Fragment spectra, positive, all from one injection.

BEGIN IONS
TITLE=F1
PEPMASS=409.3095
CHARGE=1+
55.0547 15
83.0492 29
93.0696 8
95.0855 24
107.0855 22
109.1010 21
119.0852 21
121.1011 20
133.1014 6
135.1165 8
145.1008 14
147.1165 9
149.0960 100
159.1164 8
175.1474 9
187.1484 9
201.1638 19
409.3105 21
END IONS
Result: Tentative composition C28H41O2+. It comes off at 388 s.
Peak formulas, by exact mass: 409.3105: C28H41O2+ precursor | 201.1638: C15H21+ | 187.1484: C14H19+ | 175.1474: C13H19+ | 159.1164: C12H15+ | 149.0960: C10H13O+ | 147.1165: C11H15+ | 145.1008: C11H13+ | 135.1165: C10H15+ | 133.1014: C10H13+ | 121.1011: C9H13+ | 119.0852: C9H11+ | 109.1010: C8H13+ | 107.0855: C8H11+ | 95.0855: C7H11+ | 93.0696: C7H9+ | 83.0492: C5H7O+ | 55.0547: C4H7+

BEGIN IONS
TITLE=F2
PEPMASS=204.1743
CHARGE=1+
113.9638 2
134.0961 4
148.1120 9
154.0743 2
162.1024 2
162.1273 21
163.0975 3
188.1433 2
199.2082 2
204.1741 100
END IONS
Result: Composition C14H22N+; not identified further. It comes off at 703 s.
Peak formulas, by exact mass: 204.1741: C14H22N+ precursor | 188.1433: C13H18N+ loss of CH4 | 162.1273: C11H16N+ loss of C3H6 | 148.1120: C10H14N+ loss of C4H8 | 134.0961: C9H12N+ loss of C5H10

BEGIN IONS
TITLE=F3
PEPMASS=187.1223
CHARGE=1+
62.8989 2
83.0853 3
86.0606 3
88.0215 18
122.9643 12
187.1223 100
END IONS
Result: No annotation. It comes off at 498 s.

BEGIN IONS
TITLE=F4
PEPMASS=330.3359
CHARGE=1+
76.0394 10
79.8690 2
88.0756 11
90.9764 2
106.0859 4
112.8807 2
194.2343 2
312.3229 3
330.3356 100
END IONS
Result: Composition C20H44NO2+; not identified further. It comes off at 390 s.

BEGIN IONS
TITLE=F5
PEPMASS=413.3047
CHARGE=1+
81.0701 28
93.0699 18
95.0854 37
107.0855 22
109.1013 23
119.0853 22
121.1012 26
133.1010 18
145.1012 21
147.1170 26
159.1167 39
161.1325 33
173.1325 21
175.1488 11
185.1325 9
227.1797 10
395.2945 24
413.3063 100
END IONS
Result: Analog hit: 9-acetyl-17-hydroxy-10,14-dimethyl-20-oxahexacyclo[11.9.0.0<2,10>.0<4,9>.0<14, 19>.0<19,21>]docosane | CC(=O)C12CCCCC1CC1C3CC4OC45CC(O)CCC5(C)C3CCC12C | [M+H-H2O]+ | delta +44.0262 | +C2H4O. That gives C27H41O3+. Treat the relationship as a lead only. It comes off at 278 s.
Peak formulas, by exact mass: 413.3063: C27H41O3+ precursor | 395.2945: C27H39O2+ loss of H2O | 227.1797: C17H23+ | 185.1325: C14H17+ | 175.1488: C13H19+ | 173.1325: C13H17+ | 161.1325: C12H17+ | 159.1167: C12H15+ | 147.1170: C11H15+ | 145.1012: C11H13+ | 133.1010: C10H13+ | 121.1012: C9H13+ | 119.0853: C9H11+ | 109.1013: C8H13+ | 107.0855: C8H11+ | 95.0854: C7H11+ | 93.0699: C7H9+ | 81.0701: C6H9+

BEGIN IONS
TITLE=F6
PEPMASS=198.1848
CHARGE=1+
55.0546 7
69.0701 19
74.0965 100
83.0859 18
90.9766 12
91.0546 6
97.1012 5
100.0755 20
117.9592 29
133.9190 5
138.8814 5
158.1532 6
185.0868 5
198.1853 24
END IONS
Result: Composition C12H24NO+; not identified further. It comes off at 559 s.
Peak formulas, by exact mass: 198.1853: C12H24NO+ precursor | 158.1532: C9H20NO+ loss of C3H4 | 100.0755: C5H10NO+ loss of C7H14 | 97.1012: C7H13+ | 91.0546: C7H7+ | 83.0859: C6H11+ | 74.0965: C4H12N+ | 69.0701: C5H9+ | 55.0546: C4H7+

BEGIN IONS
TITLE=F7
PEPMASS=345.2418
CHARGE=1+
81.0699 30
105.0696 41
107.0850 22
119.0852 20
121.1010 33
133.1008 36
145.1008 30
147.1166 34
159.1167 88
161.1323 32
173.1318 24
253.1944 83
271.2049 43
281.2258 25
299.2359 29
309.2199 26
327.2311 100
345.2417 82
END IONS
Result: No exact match. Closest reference: pregnenolone, CC(=O)C1CCC2C3CC=C4CC(O)CCC4(C)C3CCC12C ([M+H]+ 317.2475), shifted by +27.9949 (+CO). Likely C22H32O3, observed as [M+H]+. The scaffold is a hypothesis. It comes off at 249 s.
Peak formulas, by exact mass: 345.2417: C22H33O3+ precursor | 327.2311: C22H31O2+ loss of H2O | 309.2199: C22H29O+ loss of 2 H2O | 299.2359: C21H31O+ loss of CH2O2 | 281.2258: C21H29+ loss of CH2O2 + H2O | 173.1318: C13H17+ | 161.1323: C12H17+ | 159.1167: C12H15+ | 147.1166: C11H15+ | 145.1008: C11H13+ | 133.1008: C10H13+ | 121.1010: C9H13+ | 119.0852: C9H11+ | 107.0850: C8H11+ | 105.0696: C8H9+ | 81.0699: C6H9+

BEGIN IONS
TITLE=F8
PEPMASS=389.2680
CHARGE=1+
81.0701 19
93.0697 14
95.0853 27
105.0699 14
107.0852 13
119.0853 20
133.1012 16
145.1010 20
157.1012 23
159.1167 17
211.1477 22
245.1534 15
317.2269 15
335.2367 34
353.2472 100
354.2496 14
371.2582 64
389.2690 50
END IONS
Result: C24H40O6, seen as [M+H-2H2O]+. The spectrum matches 3alpha,6beta,7beta,12alpha-Tetrahydroxy-5beta-cholan-24-oic Acid, CC(CCC(=O)O)C1CCC2C3C(O)C(O)C4CC(O)CCC4(C)C3CC(O)C12C (MSI level 2). Ambiguous: 2b-Hydroxycholate (CC(CCC(=O)O)C1CCC2C3C(O)CC4CC(O)C(O)CC4(C)C3CC(O)C12C) fits too. It comes off at 265 s.
Peak formulas, by exact mass: 389.2690: C24H37O4+ precursor | 371.2582: C24H35O3+ loss of H2O | 353.2472: C24H33O2+ loss of 2 H2O | 335.2367: C24H31O+ loss of 3 H2O | 317.2269: C24H29+ loss of H8O4 | 245.1534: C16H21O2+ | 211.1477: C16H19+ | 159.1167: C12H15+ | 157.1012: C12H13+ | 145.1010: C11H13+ | 133.1012: C10H13+ | 119.0853: C9H11+ | 107.0852: C8H11+ | 105.0699: C8H9+ | 95.0853: C7H11+

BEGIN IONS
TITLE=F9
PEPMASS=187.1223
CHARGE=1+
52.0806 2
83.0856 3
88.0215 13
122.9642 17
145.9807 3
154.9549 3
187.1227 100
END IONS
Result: Not annotated. It comes off at 488 s.

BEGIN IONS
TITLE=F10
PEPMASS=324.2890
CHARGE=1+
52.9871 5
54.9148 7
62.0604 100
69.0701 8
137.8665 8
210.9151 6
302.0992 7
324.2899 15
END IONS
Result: [M+H]+ of NAE 18:2, C20H37NO2 (rule-based lipid annotation). Double-bond position and branching are not determined. It comes off at 419 s.
Peak formulas, by exact mass: 324.2899: C20H38NO2+ precursor | 69.0701: C5H9+ | 62.0604: C2H8NO+

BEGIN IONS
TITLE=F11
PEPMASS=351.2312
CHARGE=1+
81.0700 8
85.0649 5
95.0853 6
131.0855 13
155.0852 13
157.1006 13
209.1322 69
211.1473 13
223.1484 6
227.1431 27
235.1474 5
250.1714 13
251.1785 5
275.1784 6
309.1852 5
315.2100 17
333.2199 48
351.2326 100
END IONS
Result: Tentative composition C24H31O2+. It comes off at 242 s.
Peak formulas, by exact mass: 351.2326: C24H31O2+ precursor | 333.2199: C24H29O+ loss of H2O | 315.2100: C24H27+ loss of 2 H2O | 309.1852: C21H25O2+ loss of C3H6 | 275.1784: C21H23+ loss of C3H8O2 | 251.1785: C19H23+ | 250.1714: C19H22+• | 235.1474: C18H19+ | 227.1431: C16H19O+ | 223.1484: C17H19+ | 211.1473: C16H19+ | 209.1322: C16H17+ | 157.1006: C12H13+ | 155.0852: C12H11+ | 131.0855: C10H11+ | 95.0853: C7H11+ | 85.0649: C5H9O+ | 81.0700: C6H9+

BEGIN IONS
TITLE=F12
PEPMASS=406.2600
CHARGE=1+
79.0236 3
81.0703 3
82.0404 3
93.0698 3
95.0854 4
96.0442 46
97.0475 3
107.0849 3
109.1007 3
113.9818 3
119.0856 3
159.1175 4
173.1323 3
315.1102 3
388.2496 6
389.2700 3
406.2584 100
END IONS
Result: Composition C23H36NO5+; not identified further. It comes off at 284 s.
Peak formulas, by exact mass: 406.2584: C23H36NO5+ precursor | 173.1323: C13H17+ | 159.1175: C12H15+ | 119.0856: C9H11+ | 113.9818: C3NO4+ | 109.1007: C8H13+ | 107.0849: C8H11+ | 96.0442: C5H6NO+ | 95.0854: C7H11+ | 93.0698: C7H9+ | 81.0703: C6H9+

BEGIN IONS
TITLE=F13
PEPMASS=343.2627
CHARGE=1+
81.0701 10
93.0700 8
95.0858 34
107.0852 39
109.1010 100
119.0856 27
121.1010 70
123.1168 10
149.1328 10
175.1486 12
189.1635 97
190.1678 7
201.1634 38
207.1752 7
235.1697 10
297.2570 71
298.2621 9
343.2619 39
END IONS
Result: Composition C23H35O2+; not identified further. Likely class: Prenol lipids. It comes off at 450 s.
Peak formulas, by exact mass: 343.2619: C23H35O2+ precursor | 297.2570: C22H33+ loss of CH2O2 | 235.1697: C15H23O2+ | 201.1634: C15H21+ | 189.1635: C14H21+ | 175.1486: C13H19+ | 149.1328: C11H17+ | 123.1168: C9H15+ | 121.1010: C9H13+ | 119.0856: C9H11+ | 109.1010: C8H13+ | 107.0852: C8H11+ | 95.0858: C7H11+ | 93.0700: C7H9+ | 81.0701: C6H9+

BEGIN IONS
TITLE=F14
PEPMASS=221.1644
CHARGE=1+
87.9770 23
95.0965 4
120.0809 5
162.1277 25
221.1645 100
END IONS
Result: Composition C13H21N2O+; not identified further. It comes off at 701 s.
Peak formulas, by exact mass: 221.1645: C13H21N2O+ precursor | 162.1277: C11H16N+ loss of C2H5NO | 120.0809: C8H10N+

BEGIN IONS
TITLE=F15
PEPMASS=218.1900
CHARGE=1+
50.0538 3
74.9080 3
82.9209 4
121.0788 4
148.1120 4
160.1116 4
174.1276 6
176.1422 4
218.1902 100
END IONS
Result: Composition C15H24N+; not identified further. It comes off at 610 s.
Chance of each structure for C15H23N [M+H]+: 30% 3,5,5,8,8-pentamethyl-6,7-dihydronaphthalen-2-amine, Cc1cc2c(cc1N)C(C)(C)CCC2(C)C | 16% Myrmicarin 217, CCCc1c(CC)c2n3c1CCC3CCC2 | 3% CCCCC1Cc2c(ccnc2C)C1(C)C (in silico) | 51% none of these
Peak formulas, by exact mass: 218.1902: C15H24N+ precursor | 176.1422: C12H18N+ loss of C3H6 | 174.1276: C12H16N+ loss of C3H8 | 160.1116: C11H14N+ loss of C4H10 | 148.1120: C10H14N+ loss of C5H10

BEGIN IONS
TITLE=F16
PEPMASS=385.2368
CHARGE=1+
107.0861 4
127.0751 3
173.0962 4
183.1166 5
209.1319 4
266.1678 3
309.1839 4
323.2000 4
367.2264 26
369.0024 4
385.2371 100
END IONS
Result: Composition C24H33O4+; not identified further. Likely class: Steroids and steroid derivatives. It comes off at 292 s.
Peak formulas, by exact mass: 385.2371: C24H33O4+ precursor | 367.2264: C24H31O3+ loss of H2O | 323.2000: C22H27O2+ loss of C2H6O2 | 309.1839: C21H25O2+ loss of C3H8O2 | 209.1319: C16H17+ | 183.1166: C14H15+ | 173.0962: C12H13O+ | 127.0751: C7H11O2+ | 107.0861: C8H11+

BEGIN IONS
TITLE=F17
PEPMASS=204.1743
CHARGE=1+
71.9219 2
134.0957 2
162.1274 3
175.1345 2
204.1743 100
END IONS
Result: Composition C14H22N+; not identified further. It comes off at 650 s.
Peak formulas, by exact mass: 204.1743: C14H22N+ precursor | 175.1345: C12H17N+• | 162.1274: C11H16N+ loss of C3H6 | 134.0957: C9H12N+ loss of C5H10

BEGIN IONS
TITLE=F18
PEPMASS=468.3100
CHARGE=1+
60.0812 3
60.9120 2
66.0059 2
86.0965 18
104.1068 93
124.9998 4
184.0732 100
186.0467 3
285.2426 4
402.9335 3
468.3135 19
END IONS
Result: Composition C22H47NO7P+; not identified further. Likely class: Glycerophospholipids. It comes off at 338 s.
Peak formulas, by exact mass: 184.0732: C5H15NO4P+ | 124.9998: C2H6O4P+ | 104.1068: C5H14NO+ | 86.0965: C5H12N+

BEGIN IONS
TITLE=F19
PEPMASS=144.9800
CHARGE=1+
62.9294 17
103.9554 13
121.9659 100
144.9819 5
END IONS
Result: No annotation. It comes off at 625 s.

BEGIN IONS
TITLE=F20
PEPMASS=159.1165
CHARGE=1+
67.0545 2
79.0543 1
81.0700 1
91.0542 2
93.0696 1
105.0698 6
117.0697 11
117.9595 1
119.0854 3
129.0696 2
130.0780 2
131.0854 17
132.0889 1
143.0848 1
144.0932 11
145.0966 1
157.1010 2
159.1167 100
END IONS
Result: Composition C12H15+; not identified further. It comes off at 270 s.
Peak formulas, by exact mass: 159.1167: C12H15+ precursor | 144.0932: C11H12+• | 143.0848: C11H11+ loss of CH4 | 131.0854: C10H11+ loss of C2H4 | 130.0780: C10H10+• | 129.0696: C10H9+ loss of C2H6 | 119.0854: C9H11+ loss of C3H4 | 117.0697: C9H9+ loss of C3H6 | 105.0698: C8H9+ loss of C4H6 | 93.0696: C7H9+ loss of C5H6 | 91.0542: C7H7+ loss of C5H8 | 81.0700: C6H9+ loss of C6H6 | 79.0543: C6H7+ loss of C6H8 | 67.0545: C5H7+ loss of C7H8

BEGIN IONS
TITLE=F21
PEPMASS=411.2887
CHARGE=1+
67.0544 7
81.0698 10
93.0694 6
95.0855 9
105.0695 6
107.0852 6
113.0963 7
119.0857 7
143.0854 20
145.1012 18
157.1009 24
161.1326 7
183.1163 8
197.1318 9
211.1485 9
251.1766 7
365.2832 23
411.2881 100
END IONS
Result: Composition C27H39O3+; not identified further. Likely class: Steroids and steroid derivatives. It comes off at 257 s.
Peak formulas, by exact mass: 411.2881: C27H39O3+ precursor | 365.2832: C26H37O+ loss of CH2O2 | 211.1485: C16H19+ | 197.1318: C15H17+ | 183.1163: C14H15+ | 161.1326: C12H17+ | 157.1009: C12H13+ | 145.1012: C11H13+ | 143.0854: C11H11+ | 119.0857: C9H11+ | 113.0963: C7H13O+ | 107.0852: C8H11+ | 105.0695: C8H9+ | 95.0855: C7H11+ | 93.0694: C7H9+ | 81.0698: C6H9+ | 67.0544: C5H7+

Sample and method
Source: Rattus
MS platform: Q Exactive
Preparation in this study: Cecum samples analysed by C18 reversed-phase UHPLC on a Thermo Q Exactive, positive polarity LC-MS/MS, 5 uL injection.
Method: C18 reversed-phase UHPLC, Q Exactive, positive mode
Material: cecum
Data set: SEED - Rat Cecum
Tags: SEED, CMI, rat, cecum
Repository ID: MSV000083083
